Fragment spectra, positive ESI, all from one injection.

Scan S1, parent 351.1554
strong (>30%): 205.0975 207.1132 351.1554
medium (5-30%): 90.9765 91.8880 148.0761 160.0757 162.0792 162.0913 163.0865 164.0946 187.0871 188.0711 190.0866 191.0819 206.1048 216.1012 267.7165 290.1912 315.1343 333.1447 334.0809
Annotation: Best ion formula, uncertain: C17H23N2O6+. This ion alone may not settle the call. RT 3.1 min.
Annotated peaks: 148.0761 C9H10NO+; 160.0757 C10H10NO+ loss of C7H13NO5; 162.0792 C9H10N2O+•; 162.0913 C10H12NO+ loss of C7H11NO5; 163.0865 C9H11N2O+ loss of C8H12O5; 164.0946 C9H12N2O+•; 187.0871 C11H11N2O+ loss of C6H12O5; 188.0711 C11H10NO2+ loss of C6H13NO4; 190.0866 C11H12NO2+ loss of C6H11NO4; 191.0819 C10H11N2O2+ loss of C7H12O4; 205.0975 C11H13N2O2+ loss of C6H10O4; 206.1048 C11H14N2O2+•; 207.1132 C11H15N2O2+ loss of C6H8O4; 216.1012 C13H14NO2+ loss of C4H9NO4; 315.1343 C17H19N2O4+ loss of 2 H2O; 333.1447 C17H21N2O5+ loss of H2O; 351.1554 C17H23N2O6+ precursor

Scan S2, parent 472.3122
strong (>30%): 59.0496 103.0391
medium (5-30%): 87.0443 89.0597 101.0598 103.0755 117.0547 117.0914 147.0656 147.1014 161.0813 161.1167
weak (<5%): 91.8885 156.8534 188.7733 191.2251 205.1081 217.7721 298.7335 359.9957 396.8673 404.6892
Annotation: C21H46NO10+; most likely C21H42O10 as [M+NH4]+. No structure assigned. Class: Carboxylic acids and derivatives. RT 3.4 min.
Annotated peaks: 59.0496 C3H7O+; 87.0443 C4H7O2+; 89.0597 C4H9O2+; 101.0598 C5H9O2+; 103.0391 C4H7O3+; 103.0755 C5H11O2+; 117.0547 C5H9O3+; 117.0914 C6H13O2+; 147.0656 C6H11O4+; 147.1014 C7H15O3+; 161.0813 C7H13O4+; 161.1167 C8H17O3+
Possible structures (probability): 0.24 CCCCOCCOCCOCCOCCOCCOCCOCCOCC(=O)OC as [M+NH4]+; 0.13 COCCOCCOCCOCCOCCOCCOCCOCC(=O)OC(C)(C)C as [M+NH4]+; 0.06 COCCOCCOCCOCCOCCOCCOCCOCCOCCOCCN as [M+H]+; 0.57 none of these

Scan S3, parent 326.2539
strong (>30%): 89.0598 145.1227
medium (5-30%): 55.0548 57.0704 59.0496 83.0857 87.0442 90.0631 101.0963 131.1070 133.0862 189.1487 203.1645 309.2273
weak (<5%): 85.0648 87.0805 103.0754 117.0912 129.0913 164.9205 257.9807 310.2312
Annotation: C15H36NO6+; most likely C15H32O6 as [M+NH4]+. No structure assigned. RT 3.5 min.
Annotated peaks: 55.0548 C4H7+; 57.0704 C4H9+; 59.0496 C3H7O+; 83.0857 C6H11+; 87.0442 C4H7O2+; 87.0805 C5H11O+; 89.0598 C4H9O2+; 101.0963 C6H13O+; 131.1070 C7H15O2+ loss of C8H21NO4; 133.0862 C6H13O3+ loss of C9H23NO3; 145.1227 C8H17O2+ loss of C7H19NO4; 309.2273 C15H33O6+ loss of NH3
Possible structures for C15H32O6 [M+NH4]+ (probability): 0.12 CCCCOCCOCCCOCCOCCOCCO (in silico); 0.88 none of these

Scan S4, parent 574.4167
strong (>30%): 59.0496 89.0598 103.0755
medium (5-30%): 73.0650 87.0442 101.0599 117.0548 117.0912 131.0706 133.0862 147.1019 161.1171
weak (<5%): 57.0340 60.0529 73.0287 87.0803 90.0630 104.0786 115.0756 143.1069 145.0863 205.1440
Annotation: C27H60NO11+; most likely C27H56O11 as [M+NH4]+. No structure assigned. Class: Organooxygen compounds. RT 3.7 min.
Annotated peaks: 59.0496 C3H7O+; 73.0650 C4H9O+; 87.0442 C4H7O2+; 89.0598 C4H9O2+; 101.0599 C5H9O2+; 103.0755 C5H11O2+; 117.0548 C5H9O3+; 117.0912 C6H13O2+; 131.0706 C6H11O3+; 133.0862 C6H13O3+; 147.1019 C7H15O3+; 161.1171 C8H17O3+; 205.1440 C10H21O4+

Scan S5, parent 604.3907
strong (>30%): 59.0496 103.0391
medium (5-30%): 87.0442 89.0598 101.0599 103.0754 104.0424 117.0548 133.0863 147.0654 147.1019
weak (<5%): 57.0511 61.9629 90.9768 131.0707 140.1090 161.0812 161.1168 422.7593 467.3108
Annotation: C27H58NO13+; most likely C27H54O13 as [M+NH4]+. No structure assigned. RT 3.4 min.
Annotated peaks: 59.0496 C3H7O+; 87.0442 C4H7O2+; 89.0598 C4H9O2+; 101.0599 C5H9O2+; 103.0391 C4H7O3+; 103.0754 C5H11O2+; 117.0548 C5H9O3+; 131.0707 C6H11O3+; 133.0863 C6H13O3+; 147.0654 C6H11O4+; 147.1019 C7H15O3+
Possible structures for C27H54O13 [M+NH4]+ (probability): 0.10 COCCOCCOCCOCCOCCOCCOCCOCCOCCOCCOCC(=O)OC(C)(C)C; 0.90 none of these

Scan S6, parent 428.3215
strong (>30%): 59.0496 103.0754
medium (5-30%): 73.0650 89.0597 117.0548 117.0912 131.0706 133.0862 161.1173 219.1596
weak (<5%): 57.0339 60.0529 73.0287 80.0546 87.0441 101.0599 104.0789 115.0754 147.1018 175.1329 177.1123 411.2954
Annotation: C20H46NO8+; most likely C20H42O8 as [M+NH4]+. No structure assigned. Class: Organooxygen compounds. RT 3.4 min.
Annotated peaks: 57.0339 C3H5O+; 59.0496 C3H7O+; 73.0650 C4H9O+; 89.0597 C4H9O2+; 101.0599 C5H9O2+; 103.0754 C5H11O2+; 117.0548 C5H9O3+; 117.0912 C6H13O2+; 131.0706 C6H11O3+; 133.0862 C6H13O3+; 161.1173 C8H17O3+; 175.1329 C9H19O3+; 219.1596 C11H23O4+
Possible structures for C20H42O8 [M+NH4]+ (probability): 0.13 CC(O)COC(C)COC(C)COC(C)COC(C)COC(C)COCCO (in silico); 0.04 CC(CO)OCC(C)OCC(C)OCC(C)OCC(C)OCC(C)OCCO (in silico); 0.83 none of these

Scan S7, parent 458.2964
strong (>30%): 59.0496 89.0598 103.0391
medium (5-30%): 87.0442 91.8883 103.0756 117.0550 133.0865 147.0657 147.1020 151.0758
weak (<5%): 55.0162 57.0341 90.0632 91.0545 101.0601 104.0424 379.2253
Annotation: C20H44NO10+; most likely C20H40O10 as [M+NH4]+. No structure assigned. Class: Carboxylic acids and derivatives. RT 3.2 min.
Annotated peaks: 59.0496 C3H7O+; 87.0442 C4H7O2+; 89.0598 C4H9O2+; 101.0601 C5H9O2+; 103.0391 C4H7O3+; 103.0756 C5H11O2+; 117.0550 C5H9O3+; 133.0865 C6H13O3+; 147.0657 C6H11O4+; 147.1020 C7H15O3+; 151.0758 C9H11O2+
Possible structures for C20H40O10 [M+NH4]+ (probability): 0.18 COC(=O)COCCOCCOCCOCCOCCOCCOCCOC(C)C; 0.03 CC(C)(C)OC(=O)COCCOCCOCCOCCOCCOCCOCCO; 0.03 COCCOCCOCCOCCOCCOCCOCCOCC(=O)OC(C)C (in silico); 0.76 none of these

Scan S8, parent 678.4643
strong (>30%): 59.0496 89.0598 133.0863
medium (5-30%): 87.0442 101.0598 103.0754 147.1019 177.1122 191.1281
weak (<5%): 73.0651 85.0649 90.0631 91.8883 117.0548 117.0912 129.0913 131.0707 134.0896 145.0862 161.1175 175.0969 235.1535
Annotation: C31H68NO14+; most likely C31H64O14 as [M+NH4]+. No structure assigned. Class: Organooxygen compounds. RT 3.4 min.
Annotated peaks: 59.0496 C3H7O+; 87.0442 C4H7O2+; 89.0598 C4H9O2+; 101.0598 C5H9O2+; 103.0754 C5H11O2+; 133.0863 C6H13O3+; 147.1019 C7H15O3+; 177.1122 C8H17O4+; 191.1281 C9H19O4+

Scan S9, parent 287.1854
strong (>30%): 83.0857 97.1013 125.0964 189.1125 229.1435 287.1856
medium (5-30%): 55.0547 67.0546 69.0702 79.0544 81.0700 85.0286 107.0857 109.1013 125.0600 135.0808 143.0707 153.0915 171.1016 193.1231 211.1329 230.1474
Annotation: Best ion formula, uncertain: C15H27O5+. RT 3.6 min.
Annotated peaks: 55.0547 C4H7+; 67.0546 C5H7+; 69.0702 C5H9+; 79.0544 C6H7+; 81.0700 C6H9+; 83.0857 C6H11+; 85.0286 C4H5O2+; 97.1013 C7H13+ loss of C8H14O5; 107.0857 C8H11+ loss of C7H16O5; 109.1013 C8H13+ loss of C7H14O5; 125.0600 C7H9O2+ loss of C8H18O3; 125.0964 C8H13O+ loss of C7H14O4; 135.0808 C9H11O+ loss of C6H16O4; 143.0707 C7H11O3+ loss of C8H16O2; 153.0915 C9H13O2+ loss of C6H14O3; 171.1016 C9H15O3+ loss of C6H12O2; 189.1125 C9H17O4+ loss of C6H10O; 193.1231 C12H17O2+ loss of C3H10O3; 211.1329 C12H19O3+ loss of C3H8O2; 229.1435 C12H21O4+ loss of C3H6O; 287.1856 C15H27O5+ precursor

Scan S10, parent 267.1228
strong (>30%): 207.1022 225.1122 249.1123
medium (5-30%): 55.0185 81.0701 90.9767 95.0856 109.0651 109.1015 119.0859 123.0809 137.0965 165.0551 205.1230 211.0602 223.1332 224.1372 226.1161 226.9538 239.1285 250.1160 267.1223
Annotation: The ion is C14H19O5+. RT 3.8 min.
Annotated peaks: 55.0185 C3H3O+; 81.0701 C6H9+ loss of C8H10O5; 95.0856 C7H11+ loss of C7H8O5; 109.0651 C7H9O+ loss of C7H10O4; 109.1015 C8H13+ loss of C6H6O5; 119.0859 C9H11+ loss of C5H8O5; 123.0809 C8H11O+ loss of C6H8O4; 137.0965 C9H13O+ loss of C5H6O4; 165.0551 C9H9O3+ loss of C5H10O2; 205.1230 C13H17O2+ loss of CH2O3; 207.1022 C12H15O3+ loss of C2H4O2; 211.0602 C10H11O5+ loss of C4H8; 223.1332 C13H19O3+ loss of CO2; 225.1122 C12H17O4+ loss of C2H2O; 239.1285 C13H19O4+ loss of CO; 249.1123 C14H17O4+ loss of H2O; 267.1223 C14H19O5+ precursor

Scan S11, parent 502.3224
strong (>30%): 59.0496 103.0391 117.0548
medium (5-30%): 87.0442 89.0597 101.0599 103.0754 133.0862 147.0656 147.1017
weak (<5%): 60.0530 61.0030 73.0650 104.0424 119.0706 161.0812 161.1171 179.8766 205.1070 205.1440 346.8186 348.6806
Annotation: C22H48NO11+; most likely C22H44O11 as [M+NH4]+. No structure assigned. RT 3.2 min.
Annotated peaks: 59.0496 C3H7O+; 87.0442 C4H7O2+; 89.0597 C4H9O2+; 101.0599 C5H9O2+; 103.0391 C4H7O3+; 103.0754 C5H11O2+; 117.0548 C5H9O3+; 133.0862 C6H13O3+; 147.0656 C6H11O4+; 147.1017 C7H15O3+
Possible structures for C22H44O11 [M+NH4]+ (probability): 0.34 CC(C)(C)OC(=O)COCCOCCOCCOCCOCCOCCOCCOCCO; 0.06 COCCOCCOCCOCCOCCOCCOCCOCCOCC(=O)OC(C)C (in silico); 0.60 none of these

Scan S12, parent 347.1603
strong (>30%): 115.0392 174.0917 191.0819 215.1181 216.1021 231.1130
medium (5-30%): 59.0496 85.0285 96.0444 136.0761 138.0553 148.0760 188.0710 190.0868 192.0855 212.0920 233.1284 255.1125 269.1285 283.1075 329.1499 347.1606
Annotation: Best ion formula, uncertain: C18H23N2O5+. RT 3.6 min.
Annotated peaks: 59.0496 C3H7O+; 85.0285 C4H5O2+; 96.0444 C5H6NO+; 115.0392 C5H7O3+; 136.0761 C8H10NO+; 138.0553 C7H8NO2+; 148.0760 C9H10NO+ loss of C9H13NO4; 174.0917 C11H12NO+ loss of C7H11NO4; 188.0710 C11H10NO2+ loss of C7H13NO3; 190.0868 C11H12NO2+ loss of C7H11NO3; 191.0819 C10H11N2O2+ loss of C8H12O3; 212.0920 C10H14NO4+ loss of C8H9NO; 215.1181 C13H15N2O+ loss of C5H8O4; 216.1021 C13H14NO2+ loss of C5H9NO3; 231.1130 C13H15N2O2+ loss of C5H8O3; 233.1284 C13H17N2O2+ loss of C5H6O3; 255.1125 C15H15N2O2+ loss of C3H8O3; 269.1285 C16H17N2O2+ loss of C2H6O3; 283.1075 C16H15N2O3+ loss of C2H8O2; 329.1499 C18H21N2O4+ loss of H2O; 347.1606 C18H23N2O5+ precursor

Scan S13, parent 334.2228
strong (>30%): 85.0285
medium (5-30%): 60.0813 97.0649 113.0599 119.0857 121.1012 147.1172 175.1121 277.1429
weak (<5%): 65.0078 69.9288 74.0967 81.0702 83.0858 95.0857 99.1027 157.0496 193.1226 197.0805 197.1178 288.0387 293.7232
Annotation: Level 3: CAR 9:0;O2 | C16H31NO6 | [M+H]+. RT 3.5 min.
Annotated peaks: 60.0813 C3H10N+; 74.0967 C4H12N+; 85.0285 C4H5O2+; 95.0857 C7H11+; 97.0649 C6H9O+; 113.0599 C6H9O2+; 119.0857 C9H11+; 121.1012 C9H13+; 147.1172 C11H15+ loss of C5H17NO6; 175.1121 C12H15O+ loss of C4H17NO5

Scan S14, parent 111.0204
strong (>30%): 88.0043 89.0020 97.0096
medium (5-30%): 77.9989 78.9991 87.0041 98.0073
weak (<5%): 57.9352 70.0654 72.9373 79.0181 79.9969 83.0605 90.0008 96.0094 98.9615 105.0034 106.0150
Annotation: Not annotated. RT 3.5 min.

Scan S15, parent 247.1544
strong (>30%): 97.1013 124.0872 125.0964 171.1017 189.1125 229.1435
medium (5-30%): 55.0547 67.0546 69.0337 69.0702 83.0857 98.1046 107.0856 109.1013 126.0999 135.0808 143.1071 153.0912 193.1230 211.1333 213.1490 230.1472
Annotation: C12H23O5+; most likely C12H22O5 as [M+H]+. No structure assigned. RT 3.4 min.
Annotated peaks: 55.0547 C4H7+ loss of C8H16O5; 67.0546 C5H7+ loss of C7H16O5; 69.0337 C4H5O+ loss of C8H18O4; 69.0702 C5H9+ loss of C7H14O5; 83.0857 C6H11+ loss of C6H12O5; 97.1013 C7H13+ loss of C5H10O5; 107.0856 C8H11+ loss of C4H12O5; 109.1013 C8H13+ loss of C4H10O5; 125.0964 C8H13O+ loss of C4H10O4; 135.0808 C9H11O+ loss of C3H12O4; 143.1071 C8H15O2+ loss of C4H8O3; 153.0912 C9H13O2+ loss of C3H10O3; 171.1017 C9H15O3+ loss of C3H8O2; 189.1125 C9H17O4+ loss of C3H6O; 193.1230 C12H17O2+ loss of 3 H2O; 211.1333 C12H19O3+ loss of 2 H2O; 229.1435 C12H21O4+ loss of H2O
Possible structures for C12H22O5 [M+H]+ (probability): 0.45 9-(3-hydroxypropoxy)-9-oxononanoic acid, O=C(O)CCCCCCCC(=O)OCCCO; 0.07 9-(2-hydroxypropoxy)-9-oxononanoic acid, CC(O)COC(=O)CCCCCCCC(=O)O; 0.04 9-(2-methoxyethoxy)-9-oxononanoic acid, COCCOC(=O)CCCCCCCC(=O)O; 0.44 none of these

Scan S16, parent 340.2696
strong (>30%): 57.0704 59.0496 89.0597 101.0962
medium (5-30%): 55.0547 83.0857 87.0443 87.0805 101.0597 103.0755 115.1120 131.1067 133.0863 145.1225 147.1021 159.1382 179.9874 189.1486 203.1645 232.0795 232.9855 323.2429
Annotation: C16H38NO6+; most likely C16H34O6 as [M+NH4]+. No structure assigned. Class: Organooxygen compounds. RT 3.7 min.
Annotated peaks: 55.0547 C4H7+; 57.0704 C4H9+; 59.0496 C3H7O+; 83.0857 C6H11+; 87.0443 C4H7O2+; 87.0805 C5H11O+; 89.0597 C4H9O2+; 101.0597 C5H9O2+; 101.0962 C6H13O+; 103.0755 C5H11O2+; 115.1120 C7H15O+; 131.1067 C7H15O2+; 133.0863 C6H13O3+; 145.1225 C8H17O2+ loss of C8H21NO4; 147.1021 C7H15O3+ loss of C9H23NO3; 159.1382 C9H19O2+ loss of C7H19NO4; 323.2429 C16H35O6+ loss of NH3

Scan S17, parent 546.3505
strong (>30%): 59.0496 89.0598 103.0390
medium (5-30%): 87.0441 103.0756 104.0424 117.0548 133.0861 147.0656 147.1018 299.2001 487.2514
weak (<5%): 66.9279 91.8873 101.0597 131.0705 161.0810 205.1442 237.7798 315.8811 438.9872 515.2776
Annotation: C24H52NO12+; most likely C24H48O12 as [M+NH4]+. No structure assigned. RT 3.3 min.
Annotated peaks: 59.0496 C3H7O+; 87.0441 C4H7O2+; 89.0598 C4H9O2+; 101.0597 C5H9O2+; 103.0390 C4H7O3+; 103.0756 C5H11O2+; 117.0548 C5H9O3+; 131.0705 C6H11O3+; 133.0861 C6H13O3+; 147.0656 C6H11O4+; 147.1018 C7H15O3+; 161.0810 C7H13O4+; 205.1442 C10H21O4+; 299.2001 C20H27O2+
Possible structures for C24H48O12 [M+NH4]+ (probability): 0.16 CC(C)(C)OC(=O)COCCOCCOCCOCCOCCOCCOCCOCCOCCO; 0.05 COCCOCCOCCOCCOCCOCCOCCOCCOCCOCC(=O)OC(C)C (in silico); 0.79 none of these

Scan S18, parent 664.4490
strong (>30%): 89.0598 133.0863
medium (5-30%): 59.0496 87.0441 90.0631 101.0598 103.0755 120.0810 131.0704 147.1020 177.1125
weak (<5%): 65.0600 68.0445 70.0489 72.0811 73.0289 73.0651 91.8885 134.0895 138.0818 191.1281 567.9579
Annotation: C30H66NO14+; most likely C30H62O14 as [M+NH4]+. No structure assigned. Class: Organooxygen compounds. RT 3.3 min.
Annotated peaks: 59.0496 C3H7O+; 87.0441 C4H7O2+; 89.0598 C4H9O2+; 101.0598 C5H9O2+; 103.0755 C5H11O2+; 131.0704 C6H11O3+; 133.0863 C6H13O3+; 147.1020 C7H15O3+; 177.1125 C8H17O4+; 191.1281 C9H19O4+

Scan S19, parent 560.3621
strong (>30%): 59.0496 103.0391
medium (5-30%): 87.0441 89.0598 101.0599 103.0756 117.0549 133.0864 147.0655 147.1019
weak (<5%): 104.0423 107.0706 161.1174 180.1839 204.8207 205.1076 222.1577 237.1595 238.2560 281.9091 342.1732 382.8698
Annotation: C25H54NO12+; most likely C25H50O12 as [M+NH4]+. No structure assigned. RT 3.4 min.
Annotated peaks: 59.0496 C3H7O+; 87.0441 C4H7O2+; 89.0598 C4H9O2+; 101.0599 C5H9O2+; 103.0391 C4H7O3+; 103.0756 C5H11O2+; 117.0549 C5H9O3+; 133.0864 C6H13O3+; 147.0655 C6H11O4+; 147.1019 C7H15O3+
Possible structures for C25H50O12 [M+NH4]+ (probability): 0.45 COCCOCCOCCOCCOCCOCCOCCOCCOCCOCC(=O)OC(C)(C)C; 0.06 CCCCOCCOCCOCCOCCOCCOCCOCCOCCOCCOCC(=O)OC; 0.49 none of these

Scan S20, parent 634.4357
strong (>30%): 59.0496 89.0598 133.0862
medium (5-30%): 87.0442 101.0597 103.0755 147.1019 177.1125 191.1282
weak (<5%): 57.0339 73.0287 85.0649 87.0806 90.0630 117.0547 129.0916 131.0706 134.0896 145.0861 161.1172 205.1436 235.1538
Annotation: C29H64NO13+; most likely C29H60O13 as [M+NH4]+. No structure assigned. RT 3.4 min.
Annotated peaks: 59.0496 C3H7O+; 87.0442 C4H7O2+; 89.0598 C4H9O2+; 101.0597 C5H9O2+; 103.0755 C5H11O2+; 133.0862 C6H13O3+; 147.1019 C7H15O3+; 177.1125 C8H17O4+; 191.1282 C9H19O4+

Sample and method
Organism: Homo sapiens
MS platform: Q Exactive
Study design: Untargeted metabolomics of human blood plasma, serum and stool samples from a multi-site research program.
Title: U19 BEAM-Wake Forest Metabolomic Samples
Tags: Serum, Plasma, Fecal
